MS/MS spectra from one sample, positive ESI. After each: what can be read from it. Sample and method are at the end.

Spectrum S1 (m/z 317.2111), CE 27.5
55.0552, 0.16 "C4H7+"
67.0551, 0.65 "C5H7+"
79.0551, 0.13 "C6H7+"
81.0706, 0.32 "C6H9+"
91.0549, 0.21 "C7H7+"
93.0702, 0.20 "C7H9+"
95.0497, 0.28 "C6H7O+"
95.0862, 0.21 "C7H11+"
105.0702, 0.22 "C8H9+"
107.0860, 0.51 "C8H11+"
109.0652, 0.23 "C7H9O+"
109.1015, 1.00 "C8H13+"
119.0857, 0.64 "C9H11+"
123.0808, 0.32 "C8H11O+"
137.0962, 0.71 "C9H13O+"
145.1015, 0.12 "C11H13+"
151.0754, 0.70 "C9H11O2+"
167.0339, 0.21
189.1274, 0.30 "C13H17O+"
207.1380, 0.30 "C13H19O2+"
256.2650, 0.12
317.2110, 0.57 "precursor"
ID: The ion is C20H29O3+. Estimated probability 1.00.

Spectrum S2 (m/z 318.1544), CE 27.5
69.0343, 0.14 "C4H5O+"
70.0659, 1.00
85.0291, 0.71 "C4H5O2+"
93.0704, 0.07 "C7H9+"
97.0291, 0.17 "C5H5O2+"
109.0288, 0.09 "C6H5O2+"
111.0442, 0.07 "C6H7O2+"
121.0650, 0.66 "C8H9O+"
127.0394, 0.16 "C6H7O3+"
130.0652, 0.14
139.0390, 0.22 "C7H7O3+"
145.0494, 0.25 "C6H9O4+"
156.1020, 0.08 "C8H14NO2+"
158.0599, 0.08 "C10H8NO+"
163.0390, 0.07 "C9H7O3+"
170.0603, 0.26 "C11H8NO+"
175.0867, 0.09
187.0758, 0.08 "C12H11O2+"
203.0813, 0.07
205.0861, 0.09 "C12H13O3+"
221.0921, 0.19
300.0985, 0.07
ID: The ion is C14H24NO7+. Estimated probability 1.00.

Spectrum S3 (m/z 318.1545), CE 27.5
69.0344, 0.04 "C4H5O+"
85.0290, 0.07 "C4H5O2+"
97.0288, 0.03
110.0603, 0.06 "C6H8NO+"
110.0968, 0.04 "C7H12N+"
126.0915, 0.10 "C7H12NO+"
138.0913, 0.24 "C8H12NO+"
139.0389, 0.09 "C7H7O3+"
156.1019, 1.00 "C8H14NO2+"
191.0337, 0.03
ID: C14H24NO7+; most likely C14H23NO7 as [M+H]+. No structure assigned. Estimated probability 0.97.

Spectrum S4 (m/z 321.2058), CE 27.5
55.0551, 0.61 "C4H7+"
57.0343, 0.40 "C3H5O+"
67.0550, 0.53 "C5H7+"
79.0549, 0.53 "C6H7+"
81.0706, 0.68 "C6H9+"
83.0498, 0.78 "C5H7O+"
83.0861, 0.30 "C6H11+"
91.0547, 0.64 "C7H7+"
93.0702, 0.44 "C7H9+"
95.0860, 0.42 "C7H11+"
97.1017, 0.44 "C7H13+"
105.0705, 0.52 "C8H9+"
107.0495, 0.25 "C7H7O+"
107.0860, 0.49 "C8H11+"
119.0859, 0.44 "C9H11+"
125.0598, 0.28 "C7H9O2+"
125.0963, 0.44 "C8H13O+"
135.0806, 0.25 "C9H11O+"
163.0752, 0.26 "C10H11O2+"
271.1699, 0.33 "C18H23O2+ (CH6O2 lost)"
289.1798, 1.00 "C18H25O3+ (CH4O lost)"
321.2051, 0.26 "precursor"
ID: The ion is C19H29O4+. Estimated probability 1.00.

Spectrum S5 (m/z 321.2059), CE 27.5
55.0551, 0.48 "C4H7+"
67.0551, 0.15 "C5H7+"
69.0707, 0.10 "C5H9+"
79.0549, 0.22 "C6H7+"
81.0707, 0.18 "C6H9+"
83.0862, 0.21 "C6H11+"
91.0548, 0.19 "C7H7+"
93.0706, 0.16 "C7H9+"
95.0861, 0.10 "C7H11+"
97.1017, 0.45 "C7H13+"
105.0702, 0.10 "C8H9+"
107.0860, 0.23 "C8H11+"
117.0700, 0.10 "C9H9+"
119.0858, 0.28 "C9H11+"
125.0963, 0.39 "C8H13O+"
135.0807, 0.18 "C9H11O+"
147.0803, 0.12 "C10H11O+"
159.0805, 0.14 "C11H11O+"
203.1278, 0.28 "C10H19O4+"
271.1692, 0.20 "C18H23O2+ (CH6O2 lost)"
289.1797, 1.00 "C18H25O3+ (CH4O lost)"
303.1955, 0.23 "C19H27O3+ (H2O lost)"
ID: C19H29O4+; most likely C19H28O4 as [M+H]+. No structure assigned. Estimated probability 0.91.

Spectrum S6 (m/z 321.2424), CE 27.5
55.0551, 0.13 "C4H7+"
56.9656, 0.11
67.0550, 0.21 "C5H7+"
79.0549, 0.19 "C6H7+"
81.0705, 0.24 "C6H9+"
91.0548, 0.25 "C7H7+"
93.0704, 0.20 "C7H9+"
95.0862, 0.14 "C7H11+"
105.0703, 0.25 "C8H9+"
107.0860, 0.14 "C8H11+"
109.0653, 0.12 "C7H9O+"
109.1016, 0.13 "C8H13+"
119.0858, 0.17 "C9H11+"
123.0805, 0.10 "C8H11O+"
133.1012, 0.16 "C10H13+"
147.1170, 0.09 "C11H15+"
151.1118, 0.19 "C10H15O+"
229.0747, 0.19
247.0853, 0.15
269.1061, 0.10
289.2155, 0.13
321.2422, 1.00 "precursor"
ID: C20H33O3+; most likely C20H32O3 as [M+H]+. No structure assigned. Estimated probability 0.84.
Possible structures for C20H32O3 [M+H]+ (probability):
CC1=CC(=O)CC2C1(C)CCC(C)C2(C)CCC(C)CC(=O)O (0.16)
12,15-Epoxy-13,14-dimethyloctadeca-12,14,16-trienoic acid, CC=Cc1oc(CCCCCCCCCCC(=O)O)c(C)c1C (0.13)
other (0.71)

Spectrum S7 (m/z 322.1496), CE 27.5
67.0551, 0.17 "C5H7+"
69.0342, 0.17 "C4H5O+"
69.0705, 0.15 "C5H9+"
79.0550, 0.35 "C6H7+"
81.0706, 0.64 "C6H9+"
91.0549, 0.23 "C7H7+"
93.0705, 0.19 "C7H9+"
95.0133, 0.16 "C5H3O2+"
95.0498, 0.18 "C6H7O+"
97.0653, 0.22 "C6H9O+"
107.0860, 0.15 "C8H11+"
109.0652, 0.36 "C7H9O+"
116.1073, 0.16
119.0857, 0.20 "C9H11+"
160.0968, 0.44 "C7H14NO3+"
165.0914, 0.35 "C10H13O2+"
193.0856, 0.29 "C11H13O3+"
199.0971, 0.21 "C10H15O4+"
211.0969, 0.20 "C11H15O4+"
227.0911, 0.14 "C11H15O5+ (C2H9NO3 lost)"
255.0865, 1.00 "C12H15O6+ (CH9NO2 lost)"
322.1498, 0.17 "precursor"
ID: The ion is C13H24NO8+. Estimated probability 0.99.

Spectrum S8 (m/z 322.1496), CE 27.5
55.0186, 0.06 "C3H3O+"
55.0550, 0.07 "C4H7+"
67.0551, 0.13 "C5H7+"
69.0343, 0.06 "C4H5O+"
72.0815, 0.17
79.0549, 0.06 "C6H7+"
81.0705, 0.09 "C6H9+"
91.0548, 0.29 "C7H7+"
93.0703, 0.17 "C7H9+"
95.0861, 0.26 "C7H11+"
105.0700, 0.06 "C8H9+"
107.0860, 0.06 "C8H11+"
109.1019, 0.15 "C8H13+"
116.1068, 0.10
119.0858, 0.62 "C9H11+"
137.0961, 0.50 "C9H13O+"
160.0969, 0.25 "C7H14NO3+"
165.0914, 0.12 "C10H13O2+"
183.1015, 0.08 "C10H15O3+"
201.1122, 1.00 "C10H17O4+"
255.0862, 0.07 "C12H15O6+ (CH9NO2 lost)"
322.1517, 0.09 "precursor"
ID: The ion is C13H24NO8+. Estimated probability 0.99.

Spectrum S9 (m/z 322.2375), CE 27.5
55.0551, 0.13 "C4H7+"
67.0551, 0.17 "C5H7+"
69.0706, 0.10 "C5H9+"
79.0549, 0.25 "C6H7+"
80.0500, 0.07 "C5H6N+"
81.0705, 0.26 "C6H9+"
91.0547, 0.19 "C7H7+"
93.0704, 0.16 "C7H9+"
94.0657, 0.08 "C6H8N+"
95.0862, 0.07 "C7H11+"
96.0448, 0.08 "C5H6NO+"
105.0702, 0.07 "C8H9+"
106.0654, 0.05 "C7H8N+"
107.0862, 0.07 "C8H11+"
108.0812, 0.13 "C7H10N+"
121.1013, 0.05 "C9H13+"
124.0757, 0.13 "C7H10NO+"
132.0809, 0.05 "C9H10N+"
134.0962, 0.09 "C9H12N+"
267.0653, 0.26
290.2130, 0.15 "C18H28NO2+ (CH4O lost)"
322.2378, 1.00 "precursor"
ID: The ion is C19H32NO3+. Estimated probability 1.00.

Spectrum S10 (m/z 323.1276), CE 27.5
91.0548, 0.06 "C7H7+"
131.0858, 0.04
159.0805, 0.03
187.0754, 1.00 "C12H11O2+"
323.1275, 0.05 "precursor"
ID: C20H19O4+; most likely C20H18O4 as [M+H]+. No structure assigned. Estimated probability 0.70.

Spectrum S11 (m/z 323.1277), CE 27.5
55.0556, 0.06
67.0549, 0.05
69.0706, 0.06
79.0549, 0.06 "C6H7+"
81.0705, 0.15 "C6H9+"
91.0548, 0.09 "C7H7+"
93.0704, 0.07
95.0860, 0.13
107.0859, 0.08
109.1015, 0.06
119.0494, 0.06 "C8H7O+"
119.0857, 0.05 "C9H11+"
123.1170, 0.05
135.0440, 0.15
147.0440, 0.12 "C9H7O2+"
147.0803, 0.06 "C10H11O+"
161.0234, 0.14 "C9H5O3+"
161.0599, 0.07 "C10H9O2+"
167.0341, 0.07 "C8H7O4+"
185.0597, 0.07 "C12H9O2+"
203.0702, 1.00 "C12H11O3+"
323.1256, 0.31 "precursor"
ID: C20H18O4, [M+H]+: Isobavachromene or an isomer (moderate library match). CC1(C)C=Cc2c(ccc(C(=O)C=Cc3ccc(O)cc3)c2O)O1. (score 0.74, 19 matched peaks).

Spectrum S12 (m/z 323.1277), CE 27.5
55.0556, 0.06
67.0549, 0.05
69.0706, 0.06
79.0549, 0.06 "C6H7+"
81.0705, 0.15 "C6H9+"
91.0548, 0.09 "C7H7+"
93.0704, 0.07
95.0860, 0.13
107.0859, 0.08
109.1015, 0.06
119.0494, 0.06 "C8H7O+"
119.0857, 0.05 "C9H11+"
123.1170, 0.05
135.0440, 0.15
147.0440, 0.12 "C9H7O2+"
147.0803, 0.06 "C10H11O+"
161.0234, 0.14 "C9H5O3+"
161.0599, 0.07 "C10H9O2+"
167.0341, 0.07 "C8H7O4+"
185.0597, 0.07 "C12H9O2+"
203.0702, 1.00 "C12H11O3+"
323.1256, 0.31 "precursor"
ID: Tentative: Isobavachromene (C20H18O4, [M+H]+), C1=Cc2c(ccc(C(=O)C=Cc3ccc(O)cc3)c2O)OC1(C)C, or a close isomer. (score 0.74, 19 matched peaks).

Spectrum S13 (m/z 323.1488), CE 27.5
67.0551, 0.11 "C5H7+"
69.0342, 0.12 "C4H5O+"
69.0707, 0.13 "C5H9+"
79.0549, 0.20 "C6H7+"
81.0706, 0.35 "C6H9+"
91.0548, 0.16 "C7H7+"
93.0704, 0.24 "C7H9+"
95.0861, 0.23 "C7H11+"
105.0704, 0.13 "C8H9+"
107.0496, 0.33 "C7H7O+"
107.0860, 0.15 "C8H11+"
131.0493, 0.14 "C9H7O+"
135.0442, 1.00 "C8H7O2+"
147.0442, 0.17 "C9H7O2+"
177.0548, 0.14 "C10H9O3+"
191.1066, 0.29 "C12H15O2+"
203.0703, 0.23 "C12H11O3+"
215.1068, 0.11 "C14H15O2+"
231.0646, 0.15
275.1276, 0.17 "C16H19O4+ (CH4O2 lost)"
287.1280, 0.13 "C17H19O4+ (2 H2O lost)"
323.1516, 0.31 "precursor"
ID: The ion is C17H23O6+. Estimated probability 1.00.

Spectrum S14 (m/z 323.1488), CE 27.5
67.0551, 0.11 "C5H7+"
69.0342, 0.12 "C4H5O+"
69.0707, 0.13 "C5H9+"
79.0549, 0.20 "C6H7+"
81.0706, 0.35 "C6H9+"
91.0548, 0.16 "C7H7+"
93.0704, 0.24 "C7H9+"
95.0861, 0.23 "C7H11+"
105.0704, 0.13 "C8H9+"
107.0496, 0.33 "C7H7O+"
107.0860, 0.15 "C8H11+"
131.0493, 0.14 "C9H7O+"
135.0442, 1.00 "C8H7O2+"
147.0442, 0.17 "C9H7O2+"
177.0548, 0.14 "C10H9O3+"
191.1066, 0.29 "C12H15O2+"
203.0703, 0.23 "C12H11O3+"
215.1068, 0.11 "C14H15O2+"
231.0646, 0.15
275.1276, 0.17 "C16H19O4+ (CH4O2 lost)"
287.1280, 0.13 "C17H19O4+ (2 H2O lost)"
323.1516, 0.31 "precursor"
ID: The ion is C17H23O6+. Estimated probability 1.00.

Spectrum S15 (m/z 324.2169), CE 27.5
71.0499, 0.25 "C4H7O+"
91.0549, 0.02
95.0860, 0.02
99.0447, 0.07 "C5H7O2+"
106.0656, 0.04 "C7H8N+"
107.0496, 0.07 "C7H7O+"
118.0654, 0.14 "C8H8N+"
132.0808, 0.03 "C9H10N+"
134.0963, 0.03 "C9H12N+"
137.0600, 0.04 "C8H9O2+"
146.0964, 0.03 "C10H12N+"
150.0914, 0.05 "C9H12NO+"
176.1435, 0.77 "C12H18N+"
208.1696, 0.28 "C13H22NO+"
324.2168, 1.00 "precursor"
ID: The ion is C18H30NO4+. Estimated probability 0.92.

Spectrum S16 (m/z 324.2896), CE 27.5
55.0551, 0.07 "C4H7+"
62.0609, 1.00 "C2H8NO+"
67.0550, 0.19 "C5H7+"
69.0706, 0.07 "C5H9+"
79.0549, 0.06 "C6H7+"
81.0706, 0.19 "C6H9+"
83.0861, 0.04
91.0548, 0.03
93.0704, 0.05 "C7H9+"
95.0861, 0.15 "C7H11+"
109.1015, 0.05 "C8H13+"
306.2791, 0.03
307.2628, 0.03
324.2897, 0.11 "precursor"
ID: Lipid NAE 18:2 (C20H37NO2, [M+H]+); chains and positions are not fixed. Estimated probability 0.99.

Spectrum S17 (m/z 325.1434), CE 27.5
69.0707, 0.06 "C5H9+"
79.0548, 0.04
91.0549, 0.05 "C7H7+"
107.0495, 0.54 "C7H7O+"
123.0443, 0.22 "C7H7O2+"
131.0493, 0.12 "C9H7O+"
135.0440, 0.07 "C8H7O2+"
147.0441, 0.12 "C9H7O2+"
159.0439, 0.12 "C10H7O2+"
161.0595, 0.03
171.0804, 0.03
175.0395, 0.04 "C10H7O3+"
195.0805, 0.06 "C14H11O+"
199.0751, 0.05 "C13H11O2+"
213.0901, 0.04
215.0702, 0.03
223.0757, 0.06 "C15H11O2+"
226.0624, 0.04
241.0861, 0.08 "C15H13O3+ (C5H8O lost)"
251.0705, 0.06 "C16H11O3+ (C4H10O lost)"
269.0809, 1.00 "C16H13O4+ (C4H8 lost)"
325.1427, 0.40 "precursor"
ID: The ion is C20H21O4+. Estimated probability 1.00.

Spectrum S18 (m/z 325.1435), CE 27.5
67.0551, 0.16 "C5H7+"
79.0550, 0.15 "C6H7+"
81.0706, 0.20 "C6H9+"
91.0548, 0.19 "C7H7+"
93.0704, 0.12 "C7H9+"
95.0862, 0.18 "C7H11+"
105.0704, 0.13 "C8H9+"
107.0496, 0.60 "C7H7O+"
109.1018, 0.13 "C8H13+"
131.0492, 0.27 "C9H7O+"
133.0649, 0.15 "C9H9O+"
137.0599, 1.00 "C8H9O2+"
147.0806, 0.20 "C10H11O+"
163.0756, 0.14 "C10H11O2+"
169.0648, 0.21 "C12H9O+"
175.0756, 0.66 "C11H11O2+"
189.0909, 0.21 "C12H13O2+"
201.0909, 0.25 "C13H13O2+"
253.0859, 0.13 "C16H13O3+ (C4H8O lost)"
283.0959, 0.14
307.1330, 0.18 "C20H19O3+ (H2O lost)"
325.1444, 0.42 "precursor"
ID: The ion is C20H21O4+. Estimated probability 0.99.

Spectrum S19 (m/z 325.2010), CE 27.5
55.0551, 0.11 "C4H7+"
57.0344, 0.10 "C3H5O+"
67.0551, 0.17 "C5H7+"
79.0550, 0.14 "C6H7+"
81.0342, 0.23 "C5H5O+"
81.0706, 0.18 "C6H9+"
91.0549, 0.09 "C7H7+"
95.0498, 0.18 "C6H7O+"
95.0861, 0.19 "C7H11+"
105.0703, 0.12 "C8H9+"
107.0496, 1.00 "C7H7O+"
109.0652, 0.75 "C7H9O+"
113.0600, 0.10 "C6H9O2+"
123.0807, 0.34 "C8H11O+"
133.0649, 0.10 "C9H9O+"
137.0599, 0.13 "C8H9O2+"
141.0911, 0.21 "C8H13O2+"
159.0807, 0.09 "C11H11O+"
201.0913, 0.10
219.1018, 0.20
289.1801, 0.24 "C18H25O3+ (2 H2O lost)"
307.1907, 0.13 "C18H27O4+ (H2O lost)"
ID: The ion is C18H29O5+. Estimated probability 1.00.

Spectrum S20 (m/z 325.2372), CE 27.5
55.0550, 0.46 "C4H7+"
67.0549, 0.50 "C5H7+"
69.0706, 0.55 "C5H9+"
69.8880, 0.39
79.0549, 0.57 "C6H7+"
81.0706, 1.00 "C6H9+"
91.0550, 0.41 "C7H7+"
93.0704, 0.54 "C7H9+"
95.0499, 0.21 "C6H7O+"
95.0861, 0.56 "C7H11+"
105.0704, 0.44 "C8H9+"
107.0861, 0.52 "C8H11+"
109.1017, 0.31 "C8H13+"
119.0859, 0.36 "C9H11+"
121.1014, 0.27 "C9H13+"
133.1015, 0.37 "C10H13+"
135.1168, 0.26 "C10H15+"
147.1171, 0.31 "C11H15+"
149.0960, 0.21 "C10H13O+"
275.2008, 0.71 "C18H27O2+ (CH6O2 lost)"
293.2104, 0.29
307.2268, 0.22 "C19H31O3+ (H2O lost)"
ID: The ion is C19H33O4+. Estimated probability 1.00.

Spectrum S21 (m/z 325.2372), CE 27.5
55.0551, 0.52 "C4H7+"
67.0551, 1.00 "C5H7+"
69.0707, 0.52 "C5H9+"
79.0547, 0.54 "C6H7+"
81.0706, 0.89 "C6H9+"
83.0862, 0.30 "C6H11+"
91.0546, 0.29 "C7H7+"
93.0703, 0.59 "C7H9+"
95.0497, 0.48 "C6H7O+"
95.0861, 0.62 "C7H11+"
97.1019, 0.35 "C7H13+"
105.0702, 0.81 "C8H9+"
107.0496, 0.31 "C7H7O+"
107.0860, 0.38 "C8H11+"
109.1014, 0.55 "C8H13+"
119.0860, 0.32 "C9H11+"
121.1016, 0.31 "C9H13+"
125.0966, 0.22 "C8H13O+"
145.1012, 0.22 "C11H13+"
163.0390, 0.31
275.2000, 0.38
293.2117, 0.30 "C18H29O3+ (CH4O lost)"
ID: The ion is C19H33O4+. Estimated probability 1.00.

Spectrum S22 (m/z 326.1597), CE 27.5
55.0187, 0.11 "C3H3O+"
56.0503, 0.06 "C3H6N+"
70.0659, 0.15 "C4H8N+"
71.0499, 0.16 "C4H7O+"
98.0605, 0.56 "C5H8NO+"
98.9846, 0.86
99.0444, 0.11 "C5H7O2+"
105.0702, 0.09 "C8H9+"
107.0495, 0.75 "C7H7O+"
116.0709, 1.00 "C5H10NO2+"
133.0649, 0.37 "C9H9O+"
134.0812, 0.29 "C5H12NO3+"
140.0705, 0.13 "C7H10NO2+"
147.0806, 0.09 "C10H11O+"
158.0814, 0.04 "C7H12NO3+"
166.0865, 0.06 "C9H12NO2+"
174.9924, 0.10
184.0968, 0.14 "C9H14NO3+"
202.1072, 0.07 "C9H16NO4+"
290.1384, 0.24 "C16H20NO4+ (2 H2O lost)"
308.1491, 0.44 "C16H22NO5+ (H2O lost)"
326.1593, 0.06 "precursor"
ID: C16H24NO6+; most likely C16H23NO6 as [M+H]+. No structure assigned. Estimated probability 0.97.

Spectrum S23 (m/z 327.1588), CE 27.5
98.9847, 0.28
105.0703, 0.30 "C8H9+"
133.0649, 1.00 "C9H9O+"
ID: C20H23O4+; most likely C20H22O4 as [M+H]+. No structure assigned. Estimated probability 0.92.

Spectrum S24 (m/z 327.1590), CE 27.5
98.9847, 0.15
105.0703, 0.26 "C8H9+"
107.0496, 0.04
133.0650, 1.00 "C9H9O+"
135.0443, 0.03
207.1015, 0.04 "C12H15O3+"
327.1597, 0.04 "precursor"
ID: The ion is C20H23O4+. Estimated probability 1.00.

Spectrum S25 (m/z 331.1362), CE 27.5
55.0551, 0.06 "C4H7+"
67.0550, 0.02 "C5H7+"
69.0343, 0.05 "C4H5O+"
83.0861, 0.05 "C6H11+"
85.0289, 0.02 "C4H5O2+"
91.0548, 0.02 "C7H7+"
94.0654, 0.02
98.9846, 0.41
116.9952, 0.02
137.0599, 0.02 "C8H9O2+"
150.0554, 0.03
162.0554, 0.02
163.0631, 0.02
166.0505, 0.02
168.0658, 0.01
169.0497, 0.03 "C8H9O4+"
169.0835, 0.15 "C7H14NaO3+"
176.9895, 0.02
185.0423, 0.14 "C6H10NaO5+"
203.0525, 0.07 "C6H12NaO6+"
314.1973, 0.02
331.1365, 1.00 "precursor"
ID: C13H24NaO8+; most likely C13H24O8 as [M+Na]+. No structure assigned. Estimated probability 0.93.

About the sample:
Organism listed for the study: Artocarpus heterophyllus
Mass spectrometer: Q Exactive
Data set: Reference metabolome of Artocarpus heterophyllus, several tissues, redundant spectra removed
